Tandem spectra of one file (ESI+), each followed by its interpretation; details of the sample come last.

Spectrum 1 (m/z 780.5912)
- high (40-100%): 420.3249,361.2745 [C23H37O3+]
- mid (10-40%): 322.3475 [C22H44N+],203.1799 [C15H23+],133.1015 [C10H13+],129.0549 [C6H9O3+],119.0857 [C9H11+]
- low (0-10%): 340.3576,269.2269 [C20H29+],185.1328,175.1486,171.1172 [C13H15+],161.1330,159.1171,157.1015 [C12H13+],147.1172 [C11H15+],145.1015 [C11H13+],143.0859,135.1171 [C10H15+],131.0858 [C10H11+],121.1014 [C9H13+],117.0701 [C9H9+],109.1012 [C8H13+],107.0856 [C8H11+],97.0648,95.0855 [C7H11+],93.0698 [C7H9+],91.0541 [C7H7+]
Composition C45H83NO7P+; not identified further. Class: Glycerophospholipids. tR 1385 s.

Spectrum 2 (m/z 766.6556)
- high (40-100%): 264.2691 [C18H34N+]
- mid (10-40%): 282.2800 [C18H36NO+],252.2696 [C17H34N+]
- low (0-10%): 766.6587 [precursor],604.6050,588.6100 [C40H78NO+],586.5942,574.5944,444.3337,340.3584,266.2851,265.2726,253.2731,250.2541,236.2380 [C16H30N+]
Likely formula C46H89NO8 ([M+H-H2O]+, ion C46H88NO7+). Class: Sphingolipids. tR 1412 s.

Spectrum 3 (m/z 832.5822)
- high (40-100%): 649.5182,146.9821 [C2H5NaO4P+]
- mid (10-40%): 773.5107 [C43H75NaO8P+ loss of C3H9N],650.5219,627.5363
- low (0-10%): 832.5849 [precursor],774.5146,628.5407,489.2388 [C25H39NaO6P+],469.2701,341.3060 [C21H41O3+],203.1800
Composition C46H84NNaO8P+; not identified further. Class: Glycerophospholipids. tR 1238 s.

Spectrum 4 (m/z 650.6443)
- high (40-100%): 650.6462 [precursor],632.6362 [C42H82NO2+ loss of H2O]
- mid (10-40%): 300.2906 [C18H38NO2+],284.2957 [C18H38NO+],282.2800 [C18H36NO+],266.2850 [C18H36N+],264.2693 [C18H34N+]
- low (0-10%): 633.6449,614.6251 [C42H80NO+ loss of 2 H2O],368.3897 [C24H50NO+],366.3742,349.3473,302.3061 [C18H40NO2+],268.3004,265.2535 [C18H33O+],254.2851,252.2696,123.1171,111.1170,109.1014,97.1012,95.0855
Composition C42H84NO3+; not identified further. tR 1489 s.

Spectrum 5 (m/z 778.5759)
- high (40-100%): 637.5569 [C43H73O3+],389.3063 [C25H41O3+],387.2904 [C25H39O3+]
- mid (10-40%): 390.2777,354.2801 [C24H36NO+],292.3005 [C20H38N+],184.0738 [C5H15NO4P+],133.1015 [C10H13+],131.0859 [C10H11+],121.1015 [C9H13+],119.0858 [C9H11+],107.0857 [C8H11+],105.0699 [C8H9+],95.0855 [C7H11+],93.0699 [C7H9+],91.0541 [C7H7+]
- low (0-10%): 392.2938,294.3164 [C20H40N+],173.1329 [C13H17+],171.1173 [C13H15+],161.1329 [C12H17+],159.1171 [C12H15+],147.1174 [C11H15+],145.1018 [C11H13+],135.1171 [C10H15+],117.0701 [C9H9+],109.1013 [C8H13+],97.1012 [C7H13+]
Composition C45H81NO7P+; not identified further. Class: Glycerophospholipids. tR 1305 s.

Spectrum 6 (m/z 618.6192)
- high (40-100%): 264.2692 [C18H34N+]
- mid (10-40%): 282.2800 [C18H36NO+],252.2696 [C17H34N+],250.2540 [C17H32N+]
- low (0-10%): 618.6213 [precursor],600.6100,354.3744,283.2835,268.2642,265.2727,253.2732,251.2571,238.2537
[M+H-H2O]+ of Cer 18:1;O2/23:0, C41H81NO3 (rule-based lipid annotation). tR 1495 s.

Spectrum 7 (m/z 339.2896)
- high (40-100%): 339.2899 [precursor]
- mid (10-40%): 135.1172 [C10H15+],121.1014 [C9H13+],109.1013 [C8H13+],97.1011 [C7H13+],95.0855 [C7H11+]
- low (0-10%): 279.1223,265.2534 [C18H33O+ loss of C3H6O2],247.2423 [C18H31+ loss of C3H8O3],205.1954 [C15H25+],191.1801 [C14H23+],177.1637 [C13H21+],167.1434 [C11H19O+],165.1640 [C12H21+],163.1488 [C12H19+],153.1276 [C10H17O+],151.1485 [C11H19+],149.1327 [C11H17+],139.1117 [C9H15O+],137.1326 [C10H17+],125.0962 [C8H13O+],123.1170 [C9H15+],111.1169 [C8H15+],111.0806 [C7H11O+],107.0856 [C8H11+],99.0800 [C6H11O+],97.0648 [C6H9O+],93.0698 [C7H9+]
Composition C21H39O3+; not identified further. tR 1355 s.

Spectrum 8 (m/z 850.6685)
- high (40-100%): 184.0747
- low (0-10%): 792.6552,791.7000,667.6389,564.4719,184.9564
ether phosphatidylcholine; PC O-42:5; C50H92NO7P; [M+H]+. tR 1373 s.

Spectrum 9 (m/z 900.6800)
- high (40-100%): 841.6107 [C49H87NaO7P+ loss of C3H9N],717.6176
- mid (10-40%): 900.6835 [precursor],695.6364 [C47H83O3+],146.9823 [C2H5NaO4P+]
- low (0-10%): 842.6129,718.6244,391.3951,111.1169,97.1012
Likely formula C52H96NO7P ([M+Na]+, ion C52H96NNaO7P+). Class: Glycerophospholipids. tR 1436 s.

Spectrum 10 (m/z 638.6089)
- high (40-100%): 311.2955 [C20H39O2+],283.2642 [C18H35O2+]
- mid (10-40%): 638.6114 [precursor]
Composition C40H80NO4+; not identified further. tR 1427 s.

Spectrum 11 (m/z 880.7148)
- high (40-100%): 184.0737 [C5H15NO4P+]
- mid (10-40%): 821.7973
- low (0-10%): 871.7881,871.1337,863.7579,862.8126,861.7465,850.5117,822.8433,820.7244,819.9248,697.6775,696.7305,642.6129,607.7289,592.5670 [C38H74NO3+],579.6230,311.3430,185.0432
Lipid: PC O-44:4 (C52H98NO7P, [M+H]+). tR 1457 s.

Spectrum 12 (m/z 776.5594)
- high (40-100%): 385.2750 [C25H37O3+],184.0738 [C5H15NO4P+]
- mid (10-40%): 392.2935,294.3161 [C20H40N+],185.0775
- low (0-10%): 733.5157 [C43H74O7P+ loss of C2H5N],635.5386,613.5568 [C41H73O3+],186.0782,164.0088,159.1172,147.1172,146.9822,145.1017,143.0861,133.1014 [C10H13+],131.0860 [C10H11+],125.0001,121.1014,120.9663,119.0857 [C9H11+],117.0702 [C9H9+],109.1013,107.0856 [C8H11+],105.0700 [C8H9+],95.0854 [C7H11+],93.0699 [C7H9+],91.0542 [C7H7+]
Composition C45H79NO7P+; not identified further. Class: Glycerophospholipids. tR 1301 s.

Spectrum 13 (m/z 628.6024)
- high (40-100%): 264.2691 [C18H34N+],262.2538 [C18H32N+]
- mid (10-40%): 282.2799 [C18H36NO+],280.2642 [C18H34NO+],250.2539 [C17H32N+]
- low (0-10%): 628.6030 [precursor],610.5944 [C42H76NO+ loss of H2O],598.5930,495.4434,467.4110,439.3792,411.3479,383.3169,355.2853,252.2696 [C17H34N+],121.1017,109.1014,95.0856
ceramide; Cer 42:3;O2; C42H79NO3; [M+H-H2O]+. tR 1421 s.

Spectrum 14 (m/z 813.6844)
- high (40-100%): 184.0381 [C4H11NO5P+]
- mid (10-40%): 813.6803 [precursor],795.7880,754.6103 [C44H85NO6P+ loss of C3H9N],753.6276 [C44H86N2O5P+ loss of C3H8O],689.6744
- low (0-10%): 796.7039,794.7704,784.4139,783.4694,755.6058,752.6144,688.8148,667.6830,630.7515,185.0180
Likely formula C47H93N2O6P ([M+H]+, ion C47H94N2O6P+). Class: Sphingolipids. tR 1373 s.

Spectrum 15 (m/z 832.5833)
- high (40-100%): 649.5184,146.9822 [C2H5NaO4P+]
- mid (10-40%): 773.5090 [C43H75NaO8P+ loss of C3H9N],650.5223,627.5364
- low (0-10%): 832.5839 [precursor],774.5137,628.5410,517.2707 [C27H43NaO6P+],478.3307,441.2390,203.1800,184.0738,162.9562,95.0855
Likely formula C46H84NO8P ([M+Na]+, ion C46H84NNaO8P+). Class: Glycerophospholipids. tR 1207 s.

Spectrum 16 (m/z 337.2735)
- high (40-100%): 337.2748 [precursor]
- mid (10-40%): 263.2378 [C18H31O+ loss of C3H6O2],109.1014 [C8H13+],95.0855 [C7H11+]
- low (0-10%): 245.2271 [C18H29+ loss of C3H8O3],189.1641 [C14H21+],177.1639 [C13H21+],175.1487 [C13H19+],163.1487 [C12H19+],161.1330 [C12H17+],151.1486 [C11H19+],151.1121 [C10H15O+],149.1330 [C11H17+],147.1173 [C11H15+],137.1329 [C10H17+],135.1173 [C10H15+],133.1015 [C10H13+],123.1171 [C9H15+],121.1016 [C9H13+],119.0858 [C9H11+],111.1171 [C8H15+],111.0808 [C7H11O+],107.0856 [C8H11+],105.0700 [C8H9+],97.1012 [C7H13+],97.0648 [C6H9O+],93.0698 [C7H9+],91.0541 [C7H7+]
Composition C21H37O3+; not identified further. tR 1352 s.

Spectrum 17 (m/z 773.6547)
- high (40-100%): 632.6359 [C42H82NO2+],614.6246 [C42H80NO+],264.2692 [C18H34N+]
- mid (10-40%): 392.3900 [C26H50NO+]
- low (0-10%): 712.6035,368.3898,247.2426,184.0739 [C5H15NO4P+],135.1171,121.1015,109.1013,107.0857,97.1011,95.0855
Composition C44H90N2O6P+; not identified further. Class: Organic phosphoric acids and derivatives. tR 1463 s.

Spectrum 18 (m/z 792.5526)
- high (40-100%): 651.5361 [C43H71O4+]
- mid (10-40%): 733.5156 [C43H74O7P+ loss of C2H5NO],184.0738 [C5H15NO4P+]
- low (0-10%): 609.5234,587.5410 [C39H71O3+],385.2747,354.2801 [C24H36NO+],341.3059 [C21H41O3+],310.3109,267.2690,201.1642,159.1172,146.9822,145.1015 [C11H13+],133.1014 [C10H13+],131.0859 [C10H11+],129.0702,123.1171,121.1014,119.0857 [C9H11+],117.0701 [C9H9+],109.1013 [C8H13+],107.0857,105.0699 [C8H9+],97.1011,95.0855 [C7H11+],93.0698 [C7H9+],91.0541 [C7H7+]
Composition C45H79NO8P+; not identified further. Class: Glycerophospholipids. tR 1246 s.

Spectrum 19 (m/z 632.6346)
- high (40-100%): 278.2850 [C19H36N+],264.2691 [C18H34N+]
- mid (10-40%): 282.2798 [C18H36NO+],252.2695 [C17H34N+]
- low (0-10%): 632.6373 [precursor],614.6247 [C42H80NO+ loss of H2O],368.3896,296.2954 [C19H38NO+],279.2883,266.2849 [C18H36N+],265.2726,250.2539,135.1171
[M+H-H2O]+ of Cer 42:1;O2, C42H83NO3 (rule-based lipid annotation). tR 1511 s.

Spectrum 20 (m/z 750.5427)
- high (40-100%): 390.2777,387.2904 [C25H39O3+],361.2747 [C23H37O3+]
- mid (10-40%): 364.2620,292.3008 [C20H38N+],266.2851 [C18H36N+],203.1800 [C15H23+],133.1015 [C10H13+],131.0858 [C10H11+],129.0550 [C6H9O3+],121.1015 [C9H13+],119.0857 [C9H11+],107.0856 [C8H11+],105.0699 [C8H9+],95.0855 [C7H11+],93.0698 [C7H9+],91.0541 [C7H7+]
- low (0-10%): 269.2268 [C20H29+],185.1329 [C14H17+],171.1174 [C13H15+],161.1327 [C12H17+],157.1016 [C12H13+],147.1173 [C11H15+],145.1016 [C11H13+],135.1172 [C10H15+],117.0701 [C9H9+],109.1013 [C8H13+],97.0646 [C6H9O+]
Composition C43H77NO7P+; not identified further. Class: Glycerophospholipids. tR 1221 s.

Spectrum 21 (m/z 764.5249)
- high (40-100%): 623.5049 [C41H67O4+]
- mid (10-40%): 313.2744 [C19H37O3+],131.0859 [C10H11+],109.1012 [C8H13+],95.0854 [C7H11+],91.0541 [C7H7+]
- low (0-10%): 385.2747 [C25H37O3+],354.2799 [C24H36NO+],282.2797 [C18H36NO+],239.2376 [C16H31O+],201.1644,184.0738 [C5H15NO4P+],173.1328,171.1172,159.1171 [C12H15+],157.1014,145.1015 [C11H13+],143.0858,133.1014 [C10H13+],129.0702 [C10H9+],123.1171 [C9H15+],121.1014 [C9H13+],119.0857 [C9H11+],117.0700 [C9H9+],107.0856 [C8H11+],105.0699 [C8H9+],97.1011,93.0698 [C7H9+]
Composition C43H75NO8P+; not identified further. Class: Glycerophospholipids. tR 1124 s.

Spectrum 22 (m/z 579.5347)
- high (40-100%): 579.5358 [precursor],95.0855 [C7H11+]
- mid (10-40%): 239.2377 [C16H31O+],137.1328 [C10H17+],123.1171 [C9H15+],111.1170 [C8H15+],109.1013 [C8H13+],97.1011 [C7H13+]
- low (0-10%): 267.2689 [C18H35O+],249.2585 [C18H33+],221.2270 [C16H29+],179.1801,165.1641 [C12H21+],151.1485 [C11H19+],139.1483,125.1327 [C9H17+],121.1007,99.1166,99.0809
Composition C37H71O4+; not identified further. Class: Glycerolipids. tR 1456 s.

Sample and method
Acquired on: LTQ Velos ETD
Study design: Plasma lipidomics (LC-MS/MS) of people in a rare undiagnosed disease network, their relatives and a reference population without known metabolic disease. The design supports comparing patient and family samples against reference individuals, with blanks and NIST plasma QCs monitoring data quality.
Run type: pooled QC
Method: LC-MS/MS lipidomics positive mode
Title: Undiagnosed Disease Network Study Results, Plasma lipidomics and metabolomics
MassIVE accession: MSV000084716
